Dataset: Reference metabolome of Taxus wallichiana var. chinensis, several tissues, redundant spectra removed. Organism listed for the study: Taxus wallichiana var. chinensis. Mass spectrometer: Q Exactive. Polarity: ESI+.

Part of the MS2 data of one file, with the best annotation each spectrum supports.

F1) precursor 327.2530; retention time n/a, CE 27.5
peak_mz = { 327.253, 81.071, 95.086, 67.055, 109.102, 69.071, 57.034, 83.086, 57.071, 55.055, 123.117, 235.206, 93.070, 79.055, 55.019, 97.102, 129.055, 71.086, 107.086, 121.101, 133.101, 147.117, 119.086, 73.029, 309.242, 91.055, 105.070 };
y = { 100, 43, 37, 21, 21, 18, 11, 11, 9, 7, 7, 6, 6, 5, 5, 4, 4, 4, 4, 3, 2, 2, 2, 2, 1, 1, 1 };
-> Composition C19H35O4+; not identified further.
Assigned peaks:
  327.253: C19H35O4+ (precursor)
  235.206: C16H27O+ (C3H8O3 lost)
  147.117: C11H15+
  133.101: C10H13+
  129.055: C6H9O3+
  123.117: C9H15+
  121.101: C9H13+
  119.086: C9H11+
  109.102: C8H13+
  107.086: C8H11+
  97.102: C7H13+
  95.086: C7H11+
  93.070: C7H9+
  83.086: C6H11+
  81.071: C6H9+
  79.055: C6H7+
  71.086: C5H11+
  69.071: C5H9+
  67.055: C5H7+
  57.071: C4H9+
  57.034: C3H5O+
  55.055: C4H7+
  55.019: C3H3O+

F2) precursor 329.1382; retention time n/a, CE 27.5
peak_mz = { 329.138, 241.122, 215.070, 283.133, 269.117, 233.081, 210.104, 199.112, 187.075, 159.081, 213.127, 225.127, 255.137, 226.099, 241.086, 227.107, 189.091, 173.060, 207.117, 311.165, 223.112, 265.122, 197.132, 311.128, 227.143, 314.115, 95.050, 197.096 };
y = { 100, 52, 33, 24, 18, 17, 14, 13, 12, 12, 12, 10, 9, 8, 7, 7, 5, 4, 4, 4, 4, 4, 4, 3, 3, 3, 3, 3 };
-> Composition C19H21O5+; not identified further.
Assigned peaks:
  329.138: C19H21O5+ (precursor)
  311.128: C19H19O4+ (H2O lost)
  283.133: C18H19O3+ (CH2O2 lost)
  269.117: C17H17O3+ (C2H4O2 lost)
  265.122: C18H17O2+ (CH2O2 + H2O lost)
  255.137: C17H19O2+ (C2H2O3 lost)
  241.122: C16H17O2+ (C3H4O3 lost)
  241.086: C15H13O3+ (C4H8O2 lost)
  233.081: C13H13O4+ (C6H8O lost)
  227.143: C16H19O+
  227.107: C15H15O2+
  226.099: C15H14O2+•
  225.127: C16H17O+
  223.112: C16H15O+
  215.070: C13H11O3+
  213.127: C15H17O+
  210.104: C15H14O+•
  207.117: C16H15+
  199.112: C14H15O+
  197.132: C15H17+
  197.096: C14H13O+
  189.091: C12H13O2+
  187.075: C12H11O2+
  173.060: C11H9O2+
  159.081: C11H11O+
  95.050: C6H7O+

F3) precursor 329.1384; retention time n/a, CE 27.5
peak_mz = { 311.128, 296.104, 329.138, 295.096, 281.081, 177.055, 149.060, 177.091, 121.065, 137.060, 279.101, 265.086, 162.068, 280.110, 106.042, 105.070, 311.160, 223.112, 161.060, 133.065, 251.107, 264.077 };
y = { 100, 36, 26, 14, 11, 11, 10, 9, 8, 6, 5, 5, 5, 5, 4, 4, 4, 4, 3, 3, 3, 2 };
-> Composition C19H21O5+; not identified further.
Assigned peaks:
  329.138: C19H21O5+ (precursor)
  311.128: C19H19O4+ (H2O lost)
  296.104: C18H16O4+•
  295.096: C18H15O4+ (CH6O lost)
  281.081: C17H13O4+ (C2H8O lost)
  279.101: C18H15O3+ (CH6O2 lost)
  265.086: C17H13O3+ (C2H8O2 lost)
  177.091: C11H13O2+
  177.055: C10H9O3+
  149.060: C9H9O2+
  137.060: C8H9O2+
  121.065: C8H9O+
  105.070: C8H9+

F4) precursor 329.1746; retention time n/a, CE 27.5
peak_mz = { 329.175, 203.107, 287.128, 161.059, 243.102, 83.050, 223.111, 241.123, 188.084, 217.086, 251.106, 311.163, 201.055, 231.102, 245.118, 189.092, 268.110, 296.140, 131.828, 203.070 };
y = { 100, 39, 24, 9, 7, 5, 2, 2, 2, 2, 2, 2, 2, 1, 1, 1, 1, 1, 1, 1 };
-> Composition C20H25O4+; not identified further.
Assigned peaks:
  329.175: C20H25O4+ (precursor)
  287.128: C17H19O4+ (C3H6 lost)
  251.106: C17H15O2+ (C3H10O2 lost)
  243.102: C15H15O3+ (C5H10O lost)
  241.123: C16H17O2+ (C4H8O2 lost)
  223.111: C16H15O+
  217.086: C13H13O3+
  203.107: C13H15O2+
  201.055: C12H9O3+
  161.059: C10H9O2+
  83.050: C5H7O+

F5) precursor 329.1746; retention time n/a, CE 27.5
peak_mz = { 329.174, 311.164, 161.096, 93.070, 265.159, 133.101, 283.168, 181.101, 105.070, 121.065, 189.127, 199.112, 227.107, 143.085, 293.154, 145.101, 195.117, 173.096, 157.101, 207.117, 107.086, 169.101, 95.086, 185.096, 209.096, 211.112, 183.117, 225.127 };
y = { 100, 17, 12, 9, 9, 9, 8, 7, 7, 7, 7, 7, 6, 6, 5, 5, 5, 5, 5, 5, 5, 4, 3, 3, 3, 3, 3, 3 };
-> Composition C20H25O4+; not identified further.
Assigned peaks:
  329.174: C20H25O4+ (precursor)
  311.164: C20H23O3+ (H2O lost)
  293.154: C20H21O2+ (2 H2O lost)
  265.159: C19H21O+ (CH2O2 + H2O lost)
  227.107: C15H15O2+
  225.127: C16H17O+
  211.112: C15H15O+
  209.096: C15H13O+
  207.117: C16H15+
  199.112: C14H15O+
  195.117: C15H15+
  189.127: C13H17O+
  185.096: C13H13O+
  183.117: C14H15+
  181.101: C14H13+
  173.096: C12H13O+
  169.101: C13H13+
  161.096: C11H13O+
  157.101: C12H13+
  145.101: C11H13+
  143.085: C11H11+
  133.101: C10H13+
  121.065: C8H9O+
  107.086: C8H11+
  105.070: C8H9+
  95.086: C7H11+
  93.070: C7H9+

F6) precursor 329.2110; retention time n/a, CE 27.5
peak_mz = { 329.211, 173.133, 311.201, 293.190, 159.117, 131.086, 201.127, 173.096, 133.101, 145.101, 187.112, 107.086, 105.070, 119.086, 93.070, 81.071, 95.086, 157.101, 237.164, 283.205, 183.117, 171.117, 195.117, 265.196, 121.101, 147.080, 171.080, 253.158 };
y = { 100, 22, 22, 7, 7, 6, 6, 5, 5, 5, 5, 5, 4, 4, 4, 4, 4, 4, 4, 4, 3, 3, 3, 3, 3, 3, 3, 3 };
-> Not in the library, but it fragments like 3,8,12,16-tetramethyl-7,18-dioxatricyclo[13.3.0.06,8]octadeca-2,11,15-trien-17-one (CC1=CCCC2(C)OC2CCC(C)=CC2OC(=O)C(C)=C2CC1) offset by +12.0000 = +C. So [M+H]+ of C21H28O3. The scaffold is a hypothesis.
Assigned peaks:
  329.211: C21H29O3+ (precursor)
  311.201: C21H27O2+ (H2O lost)
  293.190: C21H25O+ (2 H2O lost)
  283.205: C20H27O+ (CH2O2 lost)
  265.196: C20H25+ (CH2O2 + H2O lost)
  253.158: C18H21O+ (C3H8O2 lost)
  201.127: C14H17O+
  195.117: C15H15+
  187.112: C13H15O+
  183.117: C14H15+
  173.133: C13H17+
  173.096: C12H13O+
  171.117: C13H15+
  159.117: C12H15+
  157.101: C12H13+
  147.080: C10H11O+
  145.101: C11H13+
  133.101: C10H13+
  131.086: C10H11+
  121.101: C9H13+
  119.086: C9H11+
  107.086: C8H11+
  105.070: C8H9+
  95.086: C7H11+
  93.070: C7H9+
  81.071: C6H9+

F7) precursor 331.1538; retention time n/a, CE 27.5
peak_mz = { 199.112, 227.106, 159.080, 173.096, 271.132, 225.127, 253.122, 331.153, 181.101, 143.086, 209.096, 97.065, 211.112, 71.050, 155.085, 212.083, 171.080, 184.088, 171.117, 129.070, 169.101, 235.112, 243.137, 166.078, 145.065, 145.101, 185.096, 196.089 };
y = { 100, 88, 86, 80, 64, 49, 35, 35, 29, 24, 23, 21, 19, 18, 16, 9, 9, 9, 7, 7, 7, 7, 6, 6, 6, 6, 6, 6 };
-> Composition C19H23O5+; not identified further.
Assigned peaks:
  331.153: C19H23O5+ (precursor)
  271.132: C17H19O3+ (C2H4O2 lost)
  253.122: C17H17O2+ (C2H6O3 lost)
  243.137: C16H19O2+ (C3H4O3 lost)
  235.112: C17H15O+ (C2H8O4 lost)
  227.106: C15H15O2+
  225.127: C16H17O+
  211.112: C15H15O+
  209.096: C15H13O+
  199.112: C14H15O+
  185.096: C13H13O+
  181.101: C14H13+
  173.096: C12H13O+
  171.117: C13H15+
  171.080: C12H11O+
  169.101: C13H13+
  159.080: C11H11O+
  155.085: C12H11+
  145.101: C11H13+
  145.065: C10H9O+
  143.086: C11H11+
  129.070: C10H9+
  97.065: C6H9O+
  71.050: C4H7O+

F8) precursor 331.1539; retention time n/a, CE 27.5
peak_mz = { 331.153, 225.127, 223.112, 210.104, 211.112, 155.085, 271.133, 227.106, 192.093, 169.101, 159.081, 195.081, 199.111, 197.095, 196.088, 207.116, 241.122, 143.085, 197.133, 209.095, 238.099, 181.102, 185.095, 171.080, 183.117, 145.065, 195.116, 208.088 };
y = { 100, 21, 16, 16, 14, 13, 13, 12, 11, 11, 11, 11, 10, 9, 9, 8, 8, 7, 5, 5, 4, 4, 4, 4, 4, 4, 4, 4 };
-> Composition C19H23O5+; not identified further.
Assigned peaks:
  331.153: C19H23O5+ (precursor)
  271.133: C17H19O3+ (C2H4O2 lost)
  241.122: C16H17O2+ (C3H6O3 lost)
  238.099: C16H14O2+•
  227.106: C15H15O2+
  225.127: C16H17O+
  223.112: C16H15O+
  211.112: C15H15O+
  210.104: C15H14O+•
  209.095: C15H13O+
  208.088: C15H12O+•
  207.116: C16H15+
  199.111: C14H15O+
  197.133: C15H17+
  197.095: C14H13O+
  196.088: C14H12O+•
  195.116: C15H15+
  195.081: C14H11O+
  192.093: C15H12+•
  183.117: C14H15+
  181.102: C14H13+
  171.080: C12H11O+
  169.101: C13H13+
  159.081: C11H11O+
  155.085: C12H11+
  145.065: C10H9O+
  143.085: C11H11+

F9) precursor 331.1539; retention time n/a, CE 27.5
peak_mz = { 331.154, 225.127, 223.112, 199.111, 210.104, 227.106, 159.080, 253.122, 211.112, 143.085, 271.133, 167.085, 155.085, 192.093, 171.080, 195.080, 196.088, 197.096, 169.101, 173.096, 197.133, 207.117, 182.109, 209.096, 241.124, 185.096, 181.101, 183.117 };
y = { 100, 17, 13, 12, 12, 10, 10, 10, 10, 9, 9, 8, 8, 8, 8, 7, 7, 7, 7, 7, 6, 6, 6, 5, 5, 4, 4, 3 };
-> Composition C19H23O5+; not identified further.
Assigned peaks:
  331.154: C19H23O5+ (precursor)
  271.133: C17H19O3+ (C2H4O2 lost)
  253.122: C17H17O2+ (C2H6O3 lost)
  227.106: C15H15O2+
  225.127: C16H17O+
  223.112: C16H15O+
  211.112: C15H15O+
  210.104: C15H14O+•
  209.096: C15H13O+
  207.117: C16H15+
  199.111: C14H15O+
  197.133: C15H17+
  197.096: C14H13O+
  196.088: C14H12O+•
  195.080: C14H11O+
  192.093: C15H12+•
  185.096: C13H13O+
  183.117: C14H15+
  182.109: C14H14+•
  181.101: C14H13+
  173.096: C12H13O+
  171.080: C12H11O+
  169.101: C13H13+
  167.085: C13H11+
  159.080: C11H11O+
  155.085: C12H11+
  143.085: C11H11+

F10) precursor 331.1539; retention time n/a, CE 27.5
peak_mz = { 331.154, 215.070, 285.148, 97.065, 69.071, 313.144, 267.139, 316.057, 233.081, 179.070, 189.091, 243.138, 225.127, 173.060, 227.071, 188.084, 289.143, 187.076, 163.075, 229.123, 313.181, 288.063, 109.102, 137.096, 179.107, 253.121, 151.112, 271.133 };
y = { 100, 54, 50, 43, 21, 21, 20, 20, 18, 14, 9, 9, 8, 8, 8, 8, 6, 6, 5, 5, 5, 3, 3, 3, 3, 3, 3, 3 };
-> Composition C19H23O5+; not identified further.
Assigned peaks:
  331.154: C19H23O5+ (precursor)
  313.144: C19H21O4+ (H2O lost)
  289.143: C17H21O4+ (C2H2O lost)
  285.148: C18H21O3+ (CH2O2 lost)
  271.133: C17H19O3+ (C2H4O2 lost)
  267.139: C18H19O2+ (CH2O2 + H2O lost)
  243.138: C16H19O2+ (C3H4O3 lost)
  233.081: C13H13O4+ (C6H10O lost)
  229.123: C15H17O2+
  227.071: C14H11O3+
  225.127: C16H17O+
  215.070: C13H11O3+
  189.091: C12H13O2+
  188.084: C12H12O2+•
  187.076: C12H11O2+
  179.107: C11H15O2+
  179.070: C10H11O3+
  173.060: C11H9O2+
  163.075: C10H11O2+
  151.112: C10H15O+
  137.096: C9H13O+
  109.102: C8H13+
  97.065: C6H9O+
  69.071: C5H9+

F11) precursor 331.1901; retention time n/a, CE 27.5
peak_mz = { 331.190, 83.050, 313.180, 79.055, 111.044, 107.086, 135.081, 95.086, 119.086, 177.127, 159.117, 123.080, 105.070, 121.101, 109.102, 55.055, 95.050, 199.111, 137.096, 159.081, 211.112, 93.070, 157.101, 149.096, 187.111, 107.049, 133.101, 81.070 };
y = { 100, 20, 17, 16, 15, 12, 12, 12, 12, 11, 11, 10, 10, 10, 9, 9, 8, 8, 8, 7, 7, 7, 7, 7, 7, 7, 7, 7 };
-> Composition C20H27O4+; not identified further.
Assigned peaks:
  331.190: C20H27O4+ (precursor)
  313.180: C20H25O3+ (H2O lost)
  211.112: C15H15O+
  199.111: C14H15O+
  187.111: C13H15O+
  177.127: C12H17O+
  159.117: C12H15+
  159.081: C11H11O+
  157.101: C12H13+
  149.096: C10H13O+
  137.096: C9H13O+
  135.081: C9H11O+
  133.101: C10H13+
  123.080: C8H11O+
  121.101: C9H13+
  119.086: C9H11+
  111.044: C6H7O2+
  109.102: C8H13+
  107.086: C8H11+
  107.049: C7H7O+
  105.070: C8H9+
  95.086: C7H11+
  95.050: C6H7O+
  93.070: C7H9+
  83.050: C5H7O+
  81.070: C6H9+
  79.055: C6H7+
  55.055: C4H7+

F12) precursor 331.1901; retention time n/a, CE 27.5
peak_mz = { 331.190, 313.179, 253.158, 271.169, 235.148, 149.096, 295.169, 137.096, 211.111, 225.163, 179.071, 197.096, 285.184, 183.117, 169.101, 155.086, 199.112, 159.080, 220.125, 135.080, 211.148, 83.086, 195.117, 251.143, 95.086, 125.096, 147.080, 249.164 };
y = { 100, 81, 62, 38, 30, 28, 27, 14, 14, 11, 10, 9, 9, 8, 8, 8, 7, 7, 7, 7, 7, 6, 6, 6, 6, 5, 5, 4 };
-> Composition C20H27O4+; not identified further.
Assigned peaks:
  331.190: C20H27O4+ (precursor)
  313.179: C20H25O3+ (H2O lost)
  295.169: C20H23O2+ (2 H2O lost)
  285.184: C19H25O2+ (CH2O2 lost)
  271.169: C18H23O2+ (C2H4O2 lost)
  253.158: C18H21O+ (C2H6O3 lost)
  251.143: C18H19O+ (C2H8O3 lost)
  249.164: C19H21+ (CH6O4 lost)
  235.148: C18H19+ (C2H8O4 lost)
  225.163: C17H21+
  211.148: C16H19+
  211.111: C15H15O+
  199.112: C14H15O+
  197.096: C14H13O+
  195.117: C15H15+
  183.117: C14H15+
  179.071: C10H11O3+
  169.101: C13H13+
  159.080: C11H11O+
  155.086: C12H11+
  149.096: C10H13O+
  147.080: C10H11O+
  137.096: C9H13O+
  135.080: C9H11O+
  125.096: C8H13O+
  95.086: C7H11+
  83.086: C6H11+
